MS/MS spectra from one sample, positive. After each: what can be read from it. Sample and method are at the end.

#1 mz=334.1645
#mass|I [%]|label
87.0442|7|C4H7O2+
89.0597|7|
107.0491|27|C7H7O+
133.0648|45|C9H9O+
145.0648|8|C10H9O+
187.0753|21|C12H11O2+
205.0863|11|C12H13O3+
263.1060|15|C18H15O2+ loss of H9NO3
281.1169|100|C18H17O3+ loss of 2 H2O + NH3
282.1200|10|
Call: C18H24NO5+; most likely C18H20O5 as [M+NH4]+. No structure assigned. Retention time: 3.3 min.

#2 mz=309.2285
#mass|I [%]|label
57.0340|6|C3H5O+
59.0496|100|C3H7O+
117.0910|18|C6H13O2+
126.0527|8|
175.1330|3|
184.1696|6|
206.1515|6|
251.2094|8|
268.9216|2|
286.9318|10|
Call: C15H33O6+; most likely C15H32O6 as [M+H]+. No structure assigned. Class: Organooxygen compounds. Retention time: 3.4 min.
Possible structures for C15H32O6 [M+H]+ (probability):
  PPG (5), CC(O)COC(C)COC(C)COC(C)COC(C)CO, p=28%
  CC(O)COCC(C)OC(C)COCC(C)OC(C)CO, p=8%
  CC(O)COC(C)COCC(C)OCC(C)OCC(C)O, p=4%
  OCCCOCCCOCCCOCCCOCCCO, p=3%
  something else, p=57%

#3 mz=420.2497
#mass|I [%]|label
72.0811|35|C4H10N+
108.0808|15|C7H10N+
150.0915|11|C9H12NO+
168.1021|46|C9H14NO2+
194.1051|32|C10H14N2O2+•
249.1597|41|C14H21N2O2+
277.1544|32|C15H21N2O3+
295.1648|40|C15H23N2O4+
321.1808|23|C17H25N2O4+ loss of C5H9NO
420.2496|100|C22H34N3O5+ precursor
Call: The ion is C22H34N3O5+. Retention time: 3.5 min.

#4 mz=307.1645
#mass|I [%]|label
97.0648|24|C6H9O+
122.0600|56|C7H8NO+
138.0914|60|C8H12NO+
140.1070|27|C8H14NO+
150.0550|84|C8H8NO2+
164.0706|32|C9H10NO2+
244.1331|25|C15H18NO2+ loss of CH5NO2
272.1279|56|C16H18NO3+ loss of H2O + NH3
289.1542|100|C16H21N2O3+ loss of H2O
290.1349|25|
Call: The ion is C16H23N2O4+. Retention time: 3.5 min.

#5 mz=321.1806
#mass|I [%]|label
83.0856|20|C6H11+
108.0807|57|C7H10N+
126.0914|43|C7H12NO+
136.0757|18|C8H10NO+
150.0914|81|C9H12NO+
168.1020|100|C9H14NO2+
178.0862|56|C10H12NO2+
196.0968|24|C10H14NO3+
275.1750|36|C16H23N2O2+ loss of CH2O2
303.1695|26|C17H23N2O3+ loss of H2O
Call: The ion is C17H25N2O4+. Retention time: 3.6 min.

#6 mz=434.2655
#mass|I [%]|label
86.0965|47|C5H12N+
89.0598|14|
108.0808|15|C7H10N+
168.1021|42|C9H14NO2+
194.1050|32|C10H14N2O2+•
263.1752|40|C15H23N2O2+
291.1699|26|C16H23N2O3+
309.1802|37|C16H25N2O4+
321.1807|18|C17H25N2O4+
434.2651|100|C23H36N3O5+ precursor
Call: The ion is C23H36N3O5+. Retention time: 3.7 min.

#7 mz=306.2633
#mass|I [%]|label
70.0654|6|C4H8N+
88.0758|5|C4H10NO+
102.0913|4|C5H12NO+
132.1020|3|C6H14NO2+
146.1177|4|C7H16NO2+
162.0911|3|
200.2009|33|C12H26NO+
244.2271|34|C14H30NO2+ loss of C2H6O2
288.2519|3|
306.2634|100|C16H36NO4+ precursor
Call: The ion is C16H36NO4+. Retention time: 3.7 min.

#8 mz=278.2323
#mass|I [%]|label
58.0656|3|C3H8N+
74.0603|2|C3H8NO+
86.0601|4|C4H8NO+
88.0757|5|C4H10NO+
104.0706|3|C4H10NO2+
166.1075|4|C6H16NO4+
186.1853|31|C11H24NO+ loss of C3H8O3
199.1327|2|
230.2115|11|C13H28NO2+ loss of CH4O2
278.2324|100|C14H32NO4+ precursor
Call: The ion is C14H32NO4+. Class: Organonitrogen compounds. Retention time: 3.8 min.

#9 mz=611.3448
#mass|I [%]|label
83.0856|11|C6H11+
89.0597|17|
180.1020|13|C10H14NO2+
301.1542|37|C17H21N2O3+
329.1497|12|C18H21N2O4+
343.1655|38|C19H23N2O4+
344.1732|98|C19H24N2O4+•
468.2493|100|C26H34N3O5+
469.2522|13|
593.3339|61|C33H45N4O6+ loss of H2O
Call: C33H47N4O7+; most likely C33H46N4O7 as [M+H]+. No structure assigned. Retention time: 3.8 min.

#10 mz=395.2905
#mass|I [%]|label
70.0654|10|C4H8N+
72.0810|27|C4H10N+
147.0805|12|C10H11O+
175.0755|23|C11H11O2+
201.0909|40|C13H13O2+
215.1067|9|C14H15O2+
271.1689|34|
342.2429|56|C22H32NO2+ loss of 2 H2O + NH3
359.2695|100|C22H35N2O2+ loss of 2 H2O
360.2727|13|
Call: C22H39N2O4+; most likely C22H38N2O4 as [M+H]+. No structure assigned. Retention time: 3.8 min.

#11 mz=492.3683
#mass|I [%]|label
81.0336|2|
89.0597|2|
100.0757|4|
128.0706|27|C6H10NO2+
140.1069|2|
156.1022|2|
299.2368|2|
423.1685|2|
474.3579|100|C29H48NO4+ loss of H2O
475.3611|14|
Call: C29H50NO5+; most likely C29H49NO5 as [M+H]+. No structure assigned. Class: Steroids and steroid derivatives. Retention time: 3.9 min.

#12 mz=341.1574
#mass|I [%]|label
79.0544|10|C6H7+
83.0492|12|C5H7O+
93.0699|20|C7H9+
95.0855|64|C7H11+
109.1012|6|C8H13+
121.1012|17|C9H13+
139.1117|13|C9H15O+
221.1150|7|C11H18NaO3+
281.1355|37|C13H22NaO5+ loss of C2H4O2
341.1572|100|C15H26NaO7+ precursor
Call: C15H26NaO7+; most likely C15H26O7 as [M+Na]+. No structure assigned. Retention time: 3.9 min.

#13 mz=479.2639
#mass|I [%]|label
71.0494|28|C4H7O+
89.0597|28|C4H9O2+
99.0441|100|C5H7O2+
119.0854|17|C9H11+
205.1223|18|C13H17O2+
247.1691|89|C16H23O2+
379.2279|19|C25H31O3+
407.2219|45|C26H31O4+ loss of H8O4
425.2326|33|C26H33O5+ loss of 3 H2O
461.2535|22|C26H37O7+ loss of H2O
Call: The ion is C26H39O8+. Retention time: 4.0 min.

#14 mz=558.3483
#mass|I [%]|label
87.0441|5|C4H7O2+
89.0598|30|C4H9O2+
97.1012|5|C7H13+
125.0962|7|C8H13O+
133.0859|18|
177.1123|5|C8H17O4+
215.1280|100|C11H19O4+
216.1310|5|
259.1540|14|C13H23O5+
303.1792|9|C15H27O6+
Call: C25H52NO12+; most likely C25H48O12 as [M+NH4]+. No structure assigned. Retention time: 4.0 min.
Possible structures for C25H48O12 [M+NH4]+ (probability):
  O=C(O)CCCCCCCC(=O)OCCOCCOCCOCCOCCOCCOCCOCCO (in silico), p=13%
  O=C(CCCCCCCC(=O)OCCOCCOCCOCCO)OCCOCCOCCOCCO (in silico), p=9%
  something else, p=78%

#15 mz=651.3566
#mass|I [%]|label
73.0286|7|C3H5O2+
87.0442|21|C4H7O2+
89.0597|73|C4H9O2+
107.0853|5|C8H11+
125.0959|5|C8H13O+
133.0861|31|
291.0683|5|C9H16NaO9+
331.1624|16|
343.1634|6|
651.3566|100|C29H56NaO14+ precursor
Call: C29H56NaO14+; most likely C29H56O14 as [M+Na]+. No structure assigned. Another ion of the same compound would help confirm this. Retention time: 4.1 min.

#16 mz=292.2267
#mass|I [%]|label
69.0702|2|C5H9+
81.0700|3|C6H9+
93.0699|2|C7H9+
95.0855|2|C7H11+
105.0700|2|C8H9+
107.0855|3|C8H11+
143.1068|15|C8H15O2+
274.2162|20|C18H28NO+ loss of H2O
275.1951|2|
292.2267|100|C18H30NO2+ precursor
Call: The ion is C18H30NO2+. Retention time: 4.1 min.

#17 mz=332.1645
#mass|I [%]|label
55.0548|11|C4H7+
59.0496|2|C3H7O+
93.0698|1|
95.0854|2|
101.0597|10|C5H9O2+
135.0027|2|
149.0598|7|C9H9O2+
232.1122|47|C17H14N+
233.1154|5|
332.1643|100|C22H22NO2+ precursor
Call: C22H22NO2+; most likely C22H22NO2 as [M]+. No structure assigned. Retention time: 4.2 min.
Possible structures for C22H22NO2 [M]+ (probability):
  5-(3,5-diphenylpyridin-1-ium-1-yl)pentanoic acid, O=C(O)CCCC[n+]1cc(-c2ccccc2)cc(-c2ccccc2)c1, p=48%
  O=C(O)CCCC[n+]1ccc(C=Cc2cccc3ccccc23)cc1 (in silico), p=6%
  something else, p=46%

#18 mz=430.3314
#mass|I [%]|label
81.0336|2|C5H5O+
100.0757|4|C5H10NO+
128.0706|29|C6H10NO2+
140.1071|2|C8H14NO+
147.1169|1|C11H15+
156.1020|2|C8H14NO2+
161.1326|4|C12H17+
255.2107|2|C19H27+
273.2210|3|C19H29O+
430.3317|100|C27H44NO3+ precursor
Call: The ion is C27H44NO3+. Retention time: 4.2 min.

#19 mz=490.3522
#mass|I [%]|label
89.0598|4|
100.0759|4|C5H10NO+
128.0706|19|C6H10NO2+
133.0860|2|
161.1326|3|
297.2204|2|
430.3325|3|
431.3330|2|
472.3423|100|C29H46NO4+ loss of H2O
473.3458|12|
Call: The ion is C29H48NO5+. Retention time: 4.2 min.

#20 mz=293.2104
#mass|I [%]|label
81.0701|54|C6H9+
93.0699|40|C7H9+
95.0855|44|C7H11+
105.0699|35|C8H9+
107.0855|36|C8H11+
133.1012|49|
140.0377|35|
151.1119|36|C10H15O+
233.1150|95|
275.2000|100|C18H27O2+ loss of H2O
Call: The ion is C18H29O3+. Retention time: 4.2 min.

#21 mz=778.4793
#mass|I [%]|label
79.0545|6|C6H7+
81.0337|6|C5H5O+
87.0441|7|C4H7O2+
89.0597|42|C4H9O2+
97.1012|7|C7H13+
125.0963|6|C8H13O+
133.0859|19|
215.1280|100|C11H19O4+
259.1537|15|C13H23O5+
303.1789|10|C15H27O6+
Call: C35H72NO17+; most likely C35H68O17 as [M+NH4]+. No structure assigned. Retention time: 4.2 min.
Possible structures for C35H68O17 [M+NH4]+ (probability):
  O=C(O)CCCCCCCC(=O)OCCOCCOCCOCCOCCOCCOCCOCCOCCOCCOCCOCCOCCO (in silico), p=22%
  something else, p=78%

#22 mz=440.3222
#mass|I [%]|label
57.0340|13|C3H5O+
59.0496|87|C3H7O+
69.0701|6|C5H9+
89.0599|6|C4H9O2+
97.0649|22|C6H9O+
115.0754|100|C6H11O2+
117.0910|28|C6H13O2+
173.1179|6|C9H17O3+
175.1331|12|C9H19O3+
440.3177|5|C21H46NO8+ precursor
Call: C21H46NO8+; most likely C21H42O8 as [M+NH4]+. No structure assigned. Class: Organooxygen compounds. Retention time: 4.3 min.
Possible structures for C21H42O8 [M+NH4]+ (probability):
  CC(O)COC(C)COC(C)COC(C)COC(C)COC(C)COCC1CO1 (in silico), p=10%
  CC(=O)COC(C)COC(C)COC(C)COC(C)COC(C)COC(C)CO (in silico), p=3%
  something else, p=87%

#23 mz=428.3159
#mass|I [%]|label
83.0492|5|C5H7O+
89.0598|3|
100.0756|3|C5H10NO+
105.0700|3|C8H9+
119.0857|3|C9H11+
121.1011|4|C9H13+
128.0706|13|C6H10NO2+
367.1722|5|
368.1762|4|
428.3168|100|C27H42NO3+ precursor
Call: The ion is C27H42NO3+. Retention time: 4.3 min.

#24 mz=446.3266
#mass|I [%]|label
81.0337|1|
100.0757|4|
128.0706|19|C6H10NO2+
140.1070|2|
156.1021|3|
161.1325|4|
271.2054|6|C19H27O+
273.2209|2|
428.3162|100|C27H42NO3+ loss of H2O
429.3194|15|
Call: The ion is C27H44NO4+. Retention time: 4.3 min.

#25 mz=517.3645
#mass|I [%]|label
84.0809|82|C5H10N+
89.0597|26|
128.0708|18|C6H10NO2+
129.1023|24|C6H13N2O+
130.0864|31|C6H12NO2+
133.0860|17|
147.1141|20|
177.1124|6|
325.2519|11|C23H33O+
517.3650|100|C30H49N2O5+ precursor
Call: Ion formula probably C30H49N2O5+. Retention time: 4.4 min.
Possible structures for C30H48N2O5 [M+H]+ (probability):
  CC(CCC(=O)NC(CCCCN)C(=O)O)C1CCC2C3CCC4CC(=O)CCC4(C)C3CC(=O)C12C (in silico), p=10%
  CC(CCC(=O)NC(CCCCN)C(=O)O)C1CCC2C3C(=O)CC4CCCCC4(C)C3CC(=O)C12C (in silico), p=4%
  something else, p=86%

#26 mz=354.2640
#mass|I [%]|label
81.0701|18|C6H9+
93.0700|16|C7H9+
107.0855|14|C8H11+
147.0441|20|C9H7O2+
148.0475|11|
276.2320|23|C18H30NO+ loss of C2H6O3
277.2151|24|C18H29O2+ loss of C2H7NO2
294.2423|100|C18H32NO2+ loss of C2H4O2
336.2534|12|C20H34NO3+ loss of H2O
354.2653|33|C20H36NO4+ precursor
Call: The ion is C20H36NO4+. Retention time: 4.4 min.

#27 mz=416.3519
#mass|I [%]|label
89.0598|26|
133.0860|15|
161.1330|8|C12H17+
177.0547|11|
287.1167|9|
305.1263|7|
369.1949|8|
370.1983|10|
388.2081|6|
416.3525|100|C27H46NO2+ precursor
Call: The ion is C27H46NO2+. Another ion of the same compound would help confirm this. Retention time: 4.4 min.

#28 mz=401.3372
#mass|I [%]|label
72.0811|54|C4H10N+
81.0700|8|C6H9+
93.0699|10|C7H9+
95.0856|12|C7H11+
109.1011|9|C8H13+
348.2902|10|C22H38NO2+ loss of 2 H2O + NH3
365.3185|13|
366.3002|21|C22H40NO3+ loss of H2O + NH3
383.3274|22|C22H43N2O3+ loss of H2O
401.3371|100|C22H45N2O4+ precursor
Call: C22H45N2O4+; most likely C22H44N2O4 as [M+H]+. No structure assigned. Retention time: 4.4 min.

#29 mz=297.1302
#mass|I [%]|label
67.0545|4|C5H7+
84.9598|3|
95.0855|78|C7H11+
155.1067|9|C9H15O2+
204.9334|3|
215.1281|8|C11H19O4+ loss of C2H3NaO2
232.9281|13|
237.1097|38|C11H18NaO4+ loss of C2H4O2
250.9386|7|
297.1306|100|C13H22NaO6+ precursor
Call: C13H22NaO6+; most likely C13H22O6 as [M+Na]+. No structure assigned. Class: Carboxylic acids and derivatives. Retention time: 4.5 min.
Possible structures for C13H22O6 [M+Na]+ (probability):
  2,2-bis(acetyloxymethyl)pentyl acetate, CCCC(COC(C)=O)(COC(C)=O)COC(C)=O, p=14%
  4,7-diacetyloxyheptyl acetate, CC(=O)OCCCC(CCCOC(C)=O)OC(C)=O, p=6%
  (3,5-diacetyloxy-2,4-dimethylpentyl) acetate, CC(=O)OCC(C)C(OC(C)=O)C(C)COC(C)=O, p=6%
  CCCCC(OC(C)=O)C(COC(C)=O)OC(C)=O (in silico), p=6%
  something else, p=68%

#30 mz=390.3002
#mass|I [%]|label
125.0961|22|C8H13O+
145.1012|28|C11H13+
215.1795|22|C16H23+
227.1432|33|
245.1536|35|C16H21O2+
309.2569|98|C23H33+ loss of CH7NO3
337.2523|64|C24H33O+ loss of 2 H2O + NH3
355.2633|100|C24H35O2+ loss of H2O + NH3
372.2898|49|C24H38NO2+ loss of H2O
390.3004|79|C24H40NO3+ precursor
Call: The ion is C24H40NO3+. Retention time: 4.5 min.

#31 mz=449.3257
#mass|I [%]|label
81.0700|48|C6H9+
95.0855|56|C7H11+
109.1013|51|C8H13+
119.0855|57|C9H11+
375.2535|100|C23H35O4+ loss of C4H10O
395.2948|59|C27H39O2+ loss of 3 H2O
403.1440|34|
413.3060|94|C27H41O3+ loss of 2 H2O
430.3321|49|
431.3181|59|
Call: The ion is C27H45O5+. Retention time: 4.5 min.

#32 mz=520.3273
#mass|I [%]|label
89.0598|32|
114.0550|24|C5H8NO2+
132.0656|60|C5H10NO3+
133.0859|14|
147.1168|14|C11H15+
361.2538|13|C26H33O+
388.2848|72|C24H38NO3+
443.2797|15|C27H39O5+ loss of C2H7NO2
503.2978|14|
520.3260|100|C29H46NO7+ precursor
Call: Ion formula probably C29H46NO7+. Retention time: 4.5 min.

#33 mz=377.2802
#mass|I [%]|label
72.0810|66|C4H10N+
93.0699|22|C7H9+
121.1012|23|C9H13+
227.2006|21|C14H27O2+
243.1746|19|C17H23O+
271.1691|17|
317.1355|15|
342.2433|46|C22H32NO2+ loss of H2O + NH3
359.2693|100|C22H35N2O2+ loss of H2O
377.2804|34|C22H37N2O3+ precursor
Call: The ion is C22H37N2O3+. Retention time: 4.5 min.

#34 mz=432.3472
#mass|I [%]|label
89.0597|6|
112.0757|8|C6H10NO+
133.0860|3|
140.1070|9|C8H14NO+
162.1277|17|C11H16N+
273.2210|3|C19H29O+
396.3267|4|C27H42NO+ loss of 2 H2O
414.3369|57|C27H44NO2+ loss of H2O
415.3402|8|
432.3474|100|C27H46NO3+ precursor
Call: C27H46NO3+; most likely C27H45NO3 as [M+H]+. No structure assigned. Retention time: 4.6 min.

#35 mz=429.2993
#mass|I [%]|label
81.0700|60|C6H9+
89.0597|67|
95.0856|50|C7H11+
107.0855|38|C8H11+
109.1012|57|C8H13+
133.0649|100|C9H9O+
355.2277|47|C23H31O3+ loss of C4H10O
373.2370|64|C23H33O4+ loss of C4H8
393.2783|49|C27H37O2+ loss of 2 H2O
411.2891|63|C27H39O3+ loss of H2O
Call: The ion is C27H41O4+. Retention time: 4.6 min.

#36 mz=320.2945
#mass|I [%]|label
58.0656|13|C3H8N+
81.0700|1|
91.0543|44|C7H7+
92.0575|2|
95.0858|1|
212.2378|1|
228.2323|24|C14H30NO+ loss of C7H8
229.2355|2|
249.1502|1|
320.2946|100|C21H38NO+ precursor
Call: C21H38NO+; most likely C21H38NO as [M]+. No structure assigned. Class: Benzene and substituted derivatives. Retention time: 4.7 min.
Possible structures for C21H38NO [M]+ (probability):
  benzyl-(12-hydroxydodecyl)-dimethylazanium, C[N+](C)(CCCCCCCCCCCCO)Cc1ccccc1, p=48%
  benzyl-(2-hydroxydodecyl)-dimethylazanium, CCCCCCCCCCC(O)C[N+](C)(C)Cc1ccccc1, p=12%
  benzyl-(11-hydroxydodecyl)-dimethylazanium, CC(O)CCCCCCCCCC[N+](C)(C)Cc1ccccc1, p=10%
  something else, p=30%

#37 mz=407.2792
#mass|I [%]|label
81.0702|32|C6H9+
95.0854|26|C7H11+
107.0855|25|C8H11+
121.1013|26|C9H13+
213.1635|30|C16H21+
325.2520|52|C23H33O+ loss of CH6O4
351.1416|36|
353.2487|66|C24H33O2+ loss of 3 H2O
371.2582|100|C24H35O3+ loss of 2 H2O
389.2696|28|C24H37O4+ loss of H2O
Call: C24H39O5+; most likely C24H38O5 as [M+H]+. No structure assigned. Class: Steroids and steroid derivatives. Retention time: 4.7 min.

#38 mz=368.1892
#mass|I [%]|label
67.0546|19|C5H7+
109.1012|19|C8H13+
116.0706|29|C5H10NO2+
132.0114|80|C4H6NO2S+
157.1224|20|C9H17O2+
177.0547|38|C10H9O3+
308.1666|38|C17H26NO2S+ loss of C2H4O2
309.1673|23|
322.1834|27|C18H28NO2S+ loss of CH2O2
368.1883|100|C19H30NO4S+ precursor
Call: C19H30NO4S+; most likely C19H29NO4S as [M+H]+. No structure assigned. Retention time: 4.7 min.

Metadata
Source: Homo sapiens
Mass spectrometer: Q Exactive
Study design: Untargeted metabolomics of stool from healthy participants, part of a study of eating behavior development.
Method: C18 RP-UHPLC, Q Exactive, positive mode
Clinical group: healthy
Material: stool
Extract: ethanol-water (9:1)
Dataset: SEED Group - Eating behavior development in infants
